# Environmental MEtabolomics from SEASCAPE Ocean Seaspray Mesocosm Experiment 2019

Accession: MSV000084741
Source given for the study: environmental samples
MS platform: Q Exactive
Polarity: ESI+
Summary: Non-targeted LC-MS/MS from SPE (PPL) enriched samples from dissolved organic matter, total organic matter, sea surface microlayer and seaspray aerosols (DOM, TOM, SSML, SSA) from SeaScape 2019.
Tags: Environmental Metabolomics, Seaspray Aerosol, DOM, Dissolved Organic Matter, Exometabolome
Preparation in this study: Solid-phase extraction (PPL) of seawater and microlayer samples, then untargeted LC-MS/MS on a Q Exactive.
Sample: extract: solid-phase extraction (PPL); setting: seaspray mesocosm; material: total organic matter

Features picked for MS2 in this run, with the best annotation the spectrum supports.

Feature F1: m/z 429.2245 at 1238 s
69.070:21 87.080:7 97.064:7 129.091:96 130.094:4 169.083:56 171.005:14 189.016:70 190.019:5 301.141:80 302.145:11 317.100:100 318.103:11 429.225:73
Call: Fragment formulas: 317.100 C15H18NaO6+, 301.141 C16H22NaO4+, 189.016 C8H6NaO4+, 169.083 C7H14NaO3+, 129.091 C7H13O2+, 69.070 C5H9+. Likely formula C23H34O6 ([M+Na]+, ion C23H34NaO6+).

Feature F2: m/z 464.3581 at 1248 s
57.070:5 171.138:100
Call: Ion formula C24H50NO7+; adduct and structure open.
Chance of each structure for C24H46O7 [M+NH4]+: Tetraethylene glycol di(2-ethylhexanoate), CCCCC(CC)C(=O)OCCOCCOCCOCCOC(=O)C(CC)CCCC (0.16) | CCCCCCCC(=O)OCCOCCOCCOCCOC(=O)C(CC)CCCC (0.04) | CC(C)CCCCC(=O)OCCOCCOCCOCCOC(=O)CCCCC(C)C (0.04) | 2-[2-[2-(2-octanoyloxyethoxy)ethoxy]ethoxy]ethyl octanoate, CCCCCCCC(=O)OCCOCCOCCOCCOC(=O)CCCCCCC (0.03) | something else (0.73)

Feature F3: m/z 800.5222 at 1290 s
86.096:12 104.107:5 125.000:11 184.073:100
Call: Assigned ions: 184.073 C5H15NO4P+, 86.096 C5H12N+. Level 3: PC 38:9 | C46H74NO8P | [M+H]+. Sum composition; the individual chains are not resolved.

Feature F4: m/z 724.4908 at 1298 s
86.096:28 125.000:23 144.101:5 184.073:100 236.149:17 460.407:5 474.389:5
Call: Fragments are those of a phosphatidylcholine. Mass fits PC 32:5, C40H70NO8P, as [M+H]+. Sum composition; the individual chains are not resolved.

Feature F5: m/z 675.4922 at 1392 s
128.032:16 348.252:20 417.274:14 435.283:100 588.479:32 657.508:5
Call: Likely formula C37H68N2O7 ([M+Na]+, ion C37H68N2NaO7+). Likely class: Carboxylic acids and derivatives.
Chance of each structure for C37H68N2O7 [M+Na]+: CC(C)CCCCCCCC=CCCC(=O)OC(CCCCCCCCCCCC(C)C)CC(=O)NCC(=O)NC(CO)C(=O)O (0.48) | CCCCCC=CCCCCCCCC(=O)OC(CCCCCCCC)CCCCCCCC(=O)NCC(=O)NC(CO)C(=O)O (0.14) | CCCCCC=CCCCCCCCC(=O)OC(CCCCCCC)CCCCCCCCC(=O)NCC(=O)NC(CO)C(=O)O (in silico) (0.04) | something else (0.34)
